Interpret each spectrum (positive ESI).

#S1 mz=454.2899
333.1302, 0.051
314.2741, 0.218
313.2722, 1.000 [C19H37O3+]
312.2610, 0.047
311.2564, 0.400 [C19H35O3+]
283.2765, 0.053
282.2782, 0.055 [C18H36NO+]
280.2620, 0.105 [C18H34NO+]
257.2475, 0.110 [C16H33O2+]
239.2346, 0.148
230.1858, 0.047
219.1774, 0.044 [C15H23O+]
173.1408, 0.046
173.0320, 0.045
135.1145, 0.078
125.0972, 0.054 [C8H13O+]
124.0146, 0.044 [C2H7NO3P+]
119.0873, 0.048 [C9H11+]
109.1005, 0.080 [C8H13+]
96.0935, 0.046
95.0868, 0.064 [C7H11+]
93.0683, 0.048 [C7H9+]
-> Lipid: LPE 16:0 (C21H44NO7P, [M+H]+). tR 535 s.

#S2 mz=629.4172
523.3587, 0.127 [C26H47N6O5+]
522.3613, 0.122
428.2884, 0.126 [C20H38N5O5+]
427.2886, 0.330
423.2850, 0.134
409.2729, 0.167
385.2428, 0.126
326.2425, 0.166
314.2084, 0.135 [C15H28N3O4+]
304.1866, 0.252 [C13H26N3O5+]
296.1940, 0.320 [C10H26N5O5+]
228.1768, 0.156
227.1730, 1.000
216.1447, 0.144 [C8H18N5O2+]
215.1360, 0.274
203.1361, 0.336
201.1250, 0.261 [C9H17N2O3+]
199.1794, 0.737
197.1270, 0.139
187.1433, 0.296
183.1123, 0.218 [C9H15N2O2+]
143.1212, 0.148
-> Likely formula C30H56N6O8 ([M+H]+, ion C30H57N6O8+). tR 281 s.

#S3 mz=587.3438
470.2632, 0.152 [C21H36N5O7+]
359.2290, 0.134
358.1807, 0.163 [C12H28N3O9+]
357.1805, 0.681 [C15H25N4O6+]
342.2070, 0.141 [C16H28N3O5+]
341.2192, 0.247
339.1679, 0.527
329.1844, 0.180
307.0042, 0.281
242.1499, 0.188 [C11H20N3O3+]
229.1198, 0.244
228.1353, 0.275 [C10H18N3O3+]
214.1572, 0.435
211.1092, 0.381 [C10H15N2O3+]
202.1269, 0.153
201.1246, 1.000 [C9H17N2O3+]
197.1302, 0.310 [C10H17N2O2+]
196.1466, 0.176
183.1151, 0.516 [C9H15N2O2+]
118.0860, 0.136 [C5H12NO2+]
102.0723, 0.124
101.0731, 0.377 [C4H9N2O+]
-> Likely formula C26H46N6O9 ([M+H]+, ion C26H47N6O9+). Class: Carboxylic acids and derivatives. tR 224 s.

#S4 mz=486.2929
311.0711, 0.052
301.2045, 0.047
300.1917, 0.069
284.1203, 0.051 [C7H18N5O7+]
274.1403, 0.516 [C11H20N3O5+]
256.1288, 0.083
213.1608, 0.311 [C11H21N2O2+]
205.8134, 0.059
201.1217, 0.068
197.1296, 0.058 [C10H17N2O2+]
188.1081, 0.063
187.1077, 1.000 [C8H15N2O3+]
186.1687, 0.046
186.0912, 0.051 [C12H12NO+]
185.1656, 0.450 [C10H21N2O+]
185.0911, 0.190
167.0784, 0.085
157.1246, 0.050 [C9H17O2+]
157.0984, 0.212 [C7H13N2O2+]
144.9621, 0.045
139.0855, 0.109
110.0735, 0.048
-> Likely formula C22H39N5O7 ([M+H]+, ion C22H40N5O7+). Class: Polypeptides. tR 148 s.
Structure candidates for C22H39N5O7 [M+H]+, most likely first: CC(C)CC(NC(=O)C(N)C(C)C)C(=O)NC(CO)C(=O)N1CCCC1C(=O)NC(C)C(=O)O (0.30); CCC(C)C(NC(=O)C(N)C(C)C)C(=O)NC(CO)C(=O)N1CCCC1C(=O)NC(C)C(=O)O (in silico) (0.05); other (0.65)

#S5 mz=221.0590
221.0584, 0.315 [C10H10ClN4+ (precursor)]
204.0283, 0.034
188.0989, 0.022
187.0925, 0.118
186.0901, 1.000
185.0827, 0.852 [C10H9N4+]
184.0744, 0.029
178.0510, 0.027
170.0694, 0.065
169.0615, 0.108
168.0545, 0.031
160.0828, 0.033
159.0807, 0.112
158.0749, 0.030
147.0746, 0.033
146.0706, 0.050 [C8H8N3+]
144.0947, 0.024
137.9624, 0.022
120.0803, 0.049 [C8H10N+]
109.0714, 0.080
108.0692, 0.613
107.0613, 0.416 [C6H7N2+]
-> Likely formula C10H9ClN4 ([M+H]+, ion C10H10ClN4+). tR 63 s.
Structure candidates for C10H9ClN4 [M+H]+, most likely first: 4-N-(6-chloropyridazin-3-yl)benzene-1,4-diamine, Nc1ccc(Nc2ccc(Cl)nn2)cc1 (0.29); 4-N-(5-chloropyrimidin-2-yl)benzene-1,4-diamine, Nc1ccc(Nc2ncc(Cl)cn2)cc1 (0.04); Nc1ccc(Nc2nccc(Cl)n2)cc1 (in silico) (0.03); other (0.64)

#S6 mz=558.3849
326.2441, 0.125
314.2081, 0.143
303.1317, 0.125
264.0959, 0.121
233.1503, 0.480 [C10H21N2O4+]
230.1545, 0.145 [C15H20NO+]
228.1777, 0.183
227.1754, 1.000 [C12H23N2O2+]
209.1156, 0.132
205.1005, 0.119 [C16H13+]
202.1328, 0.148
201.1213, 0.396
200.1801, 0.177
199.1800, 0.714 [C11H23N2O+]
185.1665, 0.168 [C10H21N2O+]
173.1266, 0.318
159.0877, 0.132 [C5H11N4O2+]
143.1159, 0.147
141.0683, 0.109 [C6H9N2O2+]
132.1022, 0.153 [C6H14NO2+]
120.0822, 0.122 [C8H10N+]
110.0707, 0.118 [C5H8N3+]
-> Likely formula C27H51N5O7 ([M+H]+, ion C27H52N5O7+). tR 294 s.

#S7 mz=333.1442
285.1232, 0.074 [C16H17N2O3+]
284.1094, 0.063
283.1079, 0.354 [C16H15N2O3+]
257.1276, 0.318 [C15H17N2O2+]
256.1158, 0.065
255.1116, 0.280
242.0996, 0.079
241.0961, 1.000 [C14H13N2O2+]
240.0889, 0.258 [C11H14NO5+]
229.1257, 0.091 [C15H17O2+]
229.0965, 0.165 [C13H13N2O2+]
228.0846, 0.061
227.1180, 0.173 [C14H15N2O+]
227.0782, 0.092
226.0714, 0.283 [C10H12NO5+]
225.0670, 0.068
214.1012, 0.071
213.1026, 0.228 [C13H13N2O+]
212.0955, 0.158
211.0869, 0.084 [C13H11N2O+]
210.1119, 0.083 [C11H16NO3+]
198.0822, 0.060
-> Likely formula C17H20N2O5 ([M+H]+, ion C17H21N2O5+). tR 295 s.

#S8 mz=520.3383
520.3358, 0.138 [C26H51NO7P+ (precursor)]
503.3319, 0.018
502.3260, 0.044 [C26H49NO6P+]
443.2535, 0.015
337.2707, 0.032
259.1124, 0.011
258.1096, 0.039
186.0781, 0.018
185.0761, 0.060
184.0732, 1.000 [C5H15NO4P+]
166.0601, 0.021
125.0003, 0.101 [C2H6O4P+]
105.1095, 0.016
104.1078, 0.193 [C5H14NO+]
98.9849, 0.012
-> LPC 18:2, C26H50NO7P, [M+H]+; lysophosphatidylcholine by its class-specific fragments. tR 532 s.

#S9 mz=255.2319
237.2189, 0.195
219.2089, 0.271
177.1643, 0.183 [C13H21+]
164.1505, 0.185
163.1485, 0.620
153.1287, 0.478 [C10H17O+]
149.1322, 0.786
139.1121, 0.391 [C9H15O+]
136.1184, 0.187
135.1168, 1.000 [C10H15+]
125.0975, 0.271 [C8H13O+]
123.1157, 0.304 [C9H15+]
121.1006, 0.860 [C9H13+]
111.0810, 0.562 [C7H11O+]
109.1012, 0.259 [C8H13+]
107.0859, 0.779 [C8H11+]
105.0703, 0.260 [C8H9+]
97.1026, 0.302 [C7H13+]
97.0671, 0.460
95.0872, 0.667 [C7H11+]
93.0714, 0.266 [C7H9+]
91.0553, 0.447 [C7H7+]
-> Ion formula C16H31O2+; adduct and structure open. Class: Fatty Acyls. tR 548 s.

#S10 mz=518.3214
518.3240, 0.145 [C24H50NNaO7P+ (precursor)]
515.3129, 0.030
485.7832, 0.033
478.3279, 0.030
467.2090, 0.022
462.2492, 0.026
461.2514, 0.035
460.2520, 0.184
459.2482, 1.000 [C21H41NaO7P+]
450.1914, 0.028
415.2215, 0.081 [C19H37NaO6P+]
359.1794, 0.021
314.2747, 0.054
313.2725, 0.227 [C19H37O3+]
247.0873, 0.023
210.9662, 0.026
184.0724, 0.183
183.1729, 0.021
146.9812, 0.216 [C2H5NaO4P+]
137.1322, 0.025
109.1036, 0.028
104.1078, 0.385 [C5H14NO+]
-> [M+Na]+ of LPC 16:0, C24H50NO7P. tR 549 s.

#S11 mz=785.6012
437.1977, 0.039
375.2910, 0.056 [C24H39O3+]
359.2885, 0.052
358.2843, 0.270
357.2829, 1.000 [C24H37O2+]
340.2760, 0.042
339.2718, 0.104 [C24H35O+]
321.2645, 0.024
275.2016, 0.033
263.2037, 0.023
261.1908, 0.022
247.1732, 0.024
243.2129, 0.037
235.1740, 0.033
229.1978, 0.020
221.1583, 0.032
215.1802, 0.053 [C16H23+]
195.1375, 0.032
189.1659, 0.019
181.1246, 0.029
147.1194, 0.018
135.1203, 0.038
-> Ion formula C48H81O8+; adduct and structure open. Class: Steroids and steroid derivatives. tR 504 s.
Structure candidates for C24H40O4 [2M+H]+, most likely first: ChenoDeoxyCholic acid, CC(CCC(=O)O)C1CCC2C3C(O)CC4CC(O)CCC4(C)C3CCC12C (0.30); Hyodeoxycholic acid, CC(CCC(=O)O)C1CCC2C3CC(O)C4CC(O)CCC4(C)C3CCC12C (0.06); other (0.64)

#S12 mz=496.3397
496.3394, 0.123 [C24H51NO7P+ (precursor)]
478.3283, 0.044 [C24H49NO6P+]
314.2755, 0.012
313.2729, 0.065 [C19H37O3+]
258.1087, 0.028
186.0766, 0.011
185.0765, 0.063
184.0740, 1.000 [C5H15NO4P+]
166.0628, 0.020
125.0001, 0.061 [C2H6O4P+]
105.1114, 0.011
104.1081, 0.180 [C5H14NO+]
-> lysophosphatidylcholine; LPC 16:0; C24H50NO7P; [M+H]+. tR 548 s.

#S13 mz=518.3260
518.3321, 0.131 [C26H49NO7P+ (precursor)]
516.2740, 0.052
500.3186, 0.066 [C26H47NO6P+]
437.1625, 0.057
432.2608, 0.093
431.2527, 0.092 [C22H40O6P+]
413.2365, 0.060
374.1967, 0.054
357.2821, 0.071 [C24H37O2+]
357.2153, 0.060
353.2090, 0.075
341.2346, 0.094
265.2783, 0.056
264.2682, 0.177 [C18H34N+]
186.0768, 0.071 [C8H12NO4+]
185.0797, 0.076
184.1120, 0.061
184.0753, 1.000
125.0028, 0.053
105.1119, 0.053
105.0671, 0.052
104.1085, 0.207 [C5H14NO+]
-> LPC 18:3, C26H48NO7P, [M+H]+; lysophosphatidylcholine by its class-specific fragments. tR 505 s.

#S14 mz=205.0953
188.0686, 0.186
178.0488, 0.131
170.0589, 0.203 [C11H8NO+]
162.0597, 0.118
159.0892, 0.363
150.1092, 0.104
147.0628, 0.131
146.0595, 1.000 [C9H8NO+]
144.0814, 0.376 [C10H10N+]
144.0522, 0.131
143.0738, 0.502
142.0650, 0.326 [C10H8N+]
132.0813, 0.285 [C9H10N+]
130.0662, 0.177 [C9H8N+]
128.0493, 0.108
119.0698, 0.151
118.0662, 0.827 [C8H8N+]
117.0599, 0.238
115.0539, 0.517 [C9H7+]
105.9562, 0.107
103.0558, 0.170
98.9358, 0.094
-> Level 3: C11H12N2O2 | [M+H]+ | Tryptophan or isomer | NC(Cc1c[nH]c2ccccc12)C(=O)O. (Organoheterocyclic compounds > Indoles and derivatives). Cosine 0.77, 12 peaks. tR 60 s.

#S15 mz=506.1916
479.2128, 0.145
478.1953, 0.107 [C26H28N3O6+]
433.1747, 0.139 [C25H25N2O5+]
432.1988, 0.171
316.1367, 0.182
315.1348, 1.000 [C17H19N2O4+]
298.1089, 0.203 [C17H16NO4+]
286.1046, 0.118 [C11H16N3O6+]
281.1462, 0.107
270.1306, 0.180
269.1288, 0.562 [C16H17N2O2+]
265.0873, 0.106 [C17H13O3+]
254.1162, 0.378
252.1017, 0.227
187.1058, 0.146
176.0705, 0.108 [C10H10NO2+]
170.0575, 0.107 [C6H8N3O3+]
150.0553, 0.107 [C8H8NO2+]
136.0763, 0.280 [C8H10NO+]
134.0563, 0.131 [C3H8N3O3+]
130.0885, 0.120 [C6H12NO2+]
119.0733, 0.268
-> Likely formula C27H27N3O7 ([M+H]+, ion C27H28N3O7+). Class: Carboxylic acids and derivatives. tR 188 s.
Structure candidates for C27H27N3O7 [M+H]+, most likely first: NC1Cc2ccc(O)c(c2)Oc2ccc(cc2)CC(C(=O)O)NC(=O)C(Cc2ccc(O)cc2)NC1=O (in silico) (0.14); NC1Cc2ccc(cc2)Oc2cc(ccc2O)CC(C(=O)O)N=C(O)C(Cc2ccc(O)cc2)N=C1O (in silico) (0.03); other (0.83)

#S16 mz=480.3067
478.3159, 0.066
341.2953, 0.073
340.2901, 0.275
339.2882, 1.000 [C21H39O3+]
337.2728, 0.094 [C21H37O3+]
309.2938, 0.098
308.2936, 0.330 [C20H38NO+]
308.1367, 0.053
277.2147, 0.057
265.2520, 0.126 [C18H33O+]
247.0777, 0.055
187.0413, 0.053 [C11H7O3+]
184.0711, 0.157
173.0266, 0.051
167.1415, 0.052
165.0919, 0.133 [C10H13O2+]
137.1027, 0.056
135.1191, 0.092 [C10H15+]
124.9995, 0.114 [C2H6O4P+]
121.0985, 0.069
104.1076, 0.131 [C5H14NO+]
97.1055, 0.053
-> Ion formula C23H47NO7P+; adduct and structure open. Class: Glycerophospholipids. tR 560 s.

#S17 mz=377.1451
377.1457, 0.370 [C17H21N4O6+ (precursor)]
359.1333, 0.052 [C17H19N4O5+]
355.1912, 0.031
269.1366, 0.040
244.0905, 0.184
243.0878, 1.000
227.0897, 0.038
219.1160, 0.029
219.0711, 0.034
217.0880, 0.032
216.0774, 0.108 [C11H10N3O2+]
200.0815, 0.057 [C11H10N3O+]
198.0663, 0.126 [C11H8N3O+]
197.0931, 0.030
173.0894, 0.041
172.0866, 0.162 [C10H10N3+]
170.0597, 0.032
159.0932, 0.050 [C10H11N2+]
155.1177, 0.031
129.1017, 0.076 [C6H13N2O+]
120.0813, 0.060 [C8H10N+]
110.0718, 0.040
-> Riboflavin, Cc1cc2nc3c(=O)[nH]c(=O)nc-3n(CC(O)C(O)C(O)CO)c2cc1C; C17H20N4O6, [M+H]+. No standard was run. Class: Pteridines and derivatives. tR 194 s.
Structure candidates for C17H20N4O6 [M+H]+, most likely first: Riboflavin, Cc1cc2nc3c(=O)[nH]c(=O)nc-3n(CC(O)C(O)C(O)CO)c2cc1C (0.90); other (0.10)

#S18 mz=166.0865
147.0590, 0.014
122.0646, 0.016
121.0850, 0.191
120.0820, 0.941 [C8H10N+ phenylalanine immonium]
119.9952, 0.024
119.0709, 0.032
118.0652, 0.062 [C8H8N+]
117.0598, 0.016
110.0443, 0.022
107.0495, 0.028
106.0670, 0.018
104.1068, 0.015
104.0587, 0.135
103.0556, 1.000 [C8H7+]
102.0491, 0.036
97.9027, 0.016
94.0690, 0.013
93.0703, 0.050 [C7H9+]
91.0556, 0.056 [C7H7+ benzyl/tropylium]
72.9938, 0.013
57.0296, 0.013
55.8930, 0.018
-> Phenylalanine, NC(Cc1ccccc1)C(=O)O; C9H11NO2, [M+H]+. No standard was run. Class: Carboxylic acids and derivatives. tR 34 s.
Structure candidates for C9H11NO2 [M+H]+, most likely first: Phenylalanine, NC(Cc1ccccc1)C(=O)O (0.91); other (0.09)

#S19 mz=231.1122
214.0816, 0.075
197.8973, 0.063
175.1158, 0.069
170.0659, 0.092
169.0886, 0.100
168.0805, 0.406 [C12H10N+]
167.0777, 0.098
159.0974, 0.116
158.0969, 1.000 [C11H12N+]
157.0875, 0.115
156.0808, 0.142 [C11H10N+]
155.0681, 0.074
154.0650, 0.243 [C11H8N+]
146.0608, 0.160 [C9H8NO+]
144.0814, 0.080 [C10H10N+]
143.0748, 0.334
131.9746, 0.071
130.0635, 0.143
118.0649, 0.175 [C8H8N+]
116.0326, 0.063
114.9590, 0.067
113.9630, 0.075
-> Formula C13H14N2O2, ion [M+H]+. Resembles Tetrahydroharman-3-carboxylic acid (c1ccc2[nH]c3c(c2c1)CC(C(=O)O)NC3C) but not peak for peak; possibly an isomer. Class: Harmala alkaloids. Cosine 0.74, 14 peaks. tR 132 s.

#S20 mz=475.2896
441.1735, 0.037
367.1224, 0.037
281.1489, 0.036
272.1291, 0.036
247.1379, 0.051
245.1282, 0.035
230.1549, 0.143
229.1541, 1.000 [C11H21N2O3+]
220.1511, 0.034
219.1481, 0.128
217.0891, 0.036
213.1149, 0.039
211.1073, 0.038
209.0962, 0.038
201.1245, 0.036
192.1509, 0.039
166.0855, 0.038
164.0704, 0.036
162.1009, 0.043
129.1016, 0.055 [C6H13N2O+]
128.1142, 0.038
120.0807, 0.406 [C8H10N+]
-> Likely formula C25H38N4O5 ([M+H]+, ion C25H39N4O5+). tR 276 s.
Structure candidates for C25H38N4O5 [M+H]+, most likely first: CCC(C)C(NC(=O)C1CCCN1C(=O)C(Cc1ccccc1)NC(=O)C(N)C(C)C)C(=O)O (in silico) (0.12); CC(C)CC(NC(=O)C1CCCN1C(=O)C(Cc1ccccc1)NC(=O)C(N)C(C)C)C(=O)O (in silico) (0.05); other (0.83)

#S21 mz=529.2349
527.3015, 0.184
526.2979, 0.270
364.1514, 0.126
346.1408, 0.072 [C17H20N3O5+]
285.0230, 0.069
278.1225, 0.069
277.1212, 0.422
253.1213, 0.361
250.1274, 0.157
249.1261, 0.662
235.1108, 0.115
231.1166, 0.075 [C18H15+]
217.0857, 0.087 [C13H13O3+]
207.1151, 0.221 [C11H15N2O2+]
199.0758, 0.070 [C13H11O2+]
186.0943, 0.106
171.0757, 0.083 [C7H11N2O3+]
167.0927, 0.112
166.0882, 0.650 [C9H12NO2+]
121.0864, 0.106
120.0825, 1.000 [C8H10N+]
102.0566, 0.088 [C4H8NO2+]
-> Likely formula C26H32N4O8 ([M+H]+, ion C26H33N4O8+). Class: Polypeptides. tR 227 s.
Structure candidates for C26H32N4O8 [M+H]+, most likely first: NC(Cc1ccccc1)C(=O)NC(CCC(=O)O)C(=O)NC(CO)C(=O)NC(Cc1ccccc1)C(=O)O (in silico) (0.22); other (0.78)

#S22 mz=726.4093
232.1239, 0.078
221.1291, 0.203
210.1054, 0.118
199.1157, 0.080 [C11H16FO2+]
188.0952, 0.069
178.1075, 0.076
177.1051, 0.663 [C7H14FN2O2+]
175.0917, 0.130
168.1000, 0.115
166.0824, 0.194
155.0921, 0.337
147.0315, 0.054
146.0890, 0.260
144.0728, 0.204
142.0866, 0.053 [C7H12NO2+]
134.0845, 0.055
133.0813, 1.000 [C7H11F2+]
131.0661, 0.133 [C7H9F2+]
124.0762, 0.367
117.0880, 0.093
111.0682, 0.068
102.0648, 0.365
-> Ion C40H50F2N9O2+; neutral C40H49F2N9O2, RDBE 20; structure open. tR 361 s.

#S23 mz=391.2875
355.2671, 1.000 [C24H35O2+]
337.2568, 0.610 [C24H33O+]
327.2717, 0.665 [C23H35O+]
319.2464, 0.316 [C24H31+]
309.2558, 0.316 [C23H33+]
249.1917, 0.242
227.1810, 0.362 [C17H23+]
216.1893, 0.224
215.1818, 0.394 [C16H23+]
213.1676, 0.286
201.1649, 0.578 [C15H21+]
199.1476, 0.396 [C15H19+]
193.1262, 0.280
185.1301, 0.278
157.1022, 0.222 [C12H13+]
149.1338, 0.235 [C11H17+]
147.1185, 0.422 [C11H15+]
145.1041, 0.328
133.1045, 0.388
123.1155, 0.212 [C9H15+]
119.0871, 0.214 [C9H11+]
107.0895, 0.225
-> Ion formula probably C24H39O4+. Class: Steroids and steroid derivatives. tR 453 s.

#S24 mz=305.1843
288.1834, 0.065
246.1700, 0.062
245.1648, 0.285 [C15H21N2O+]
232.1568, 0.058
228.1365, 0.052 [C15H18NO+]
217.1660, 0.055
205.0991, 0.054 [C11H13N2O2+]
181.1044, 0.168
180.1023, 1.000 [C10H14NO2+]
175.1210, 0.060
169.1033, 0.055 [C13H13+]
167.0918, 0.059
166.0842, 0.134
162.0932, 0.203 [C10H12NO+]
138.0928, 0.257 [C8H12NO+]
136.0763, 0.062 [C8H10NO+]
124.0759, 0.242 [C7H10NO+]
122.0598, 0.054 [C7H8NO+]
121.0888, 0.068
120.0806, 0.122 [C8H10N+]
108.0810, 0.209 [C7H10N+]
95.0857, 0.088 [C7H11+]
-> Ion formula C17H25N2O3+; adduct and structure open. tR 277 s.

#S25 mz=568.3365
568.3320, 0.306
507.2319, 0.087
466.2440, 0.080
439.7377, 0.076
409.1295, 0.077
385.2623, 0.085
344.1335, 0.089
318.0784, 0.073 [C12H17NO7P+]
300.1520, 0.080
261.9004, 0.086
229.9777, 0.077
224.1580, 0.085
185.0781, 0.172
184.0722, 1.000 [C5H15NO4P+]
181.0977, 0.073 [C7H18O3P+]
175.1212, 0.074
131.0831, 0.087
129.1422, 0.094
125.0003, 0.198 [C2H6O4P+]
104.1287, 0.072
104.1077, 0.347 [C5H14NO+]
102.0715, 0.101
-> [M+H]+ of LPC 22:6, C30H50NO7P (rule-based lipid annotation). tR 534 s.

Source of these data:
Source: Homo sapiens
Mass spectrometer: maXis
Study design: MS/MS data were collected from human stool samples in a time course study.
Material: stool
Method: maXis instrument, MS/MS
Dataset: Human Stool Study from Human Stool
Repository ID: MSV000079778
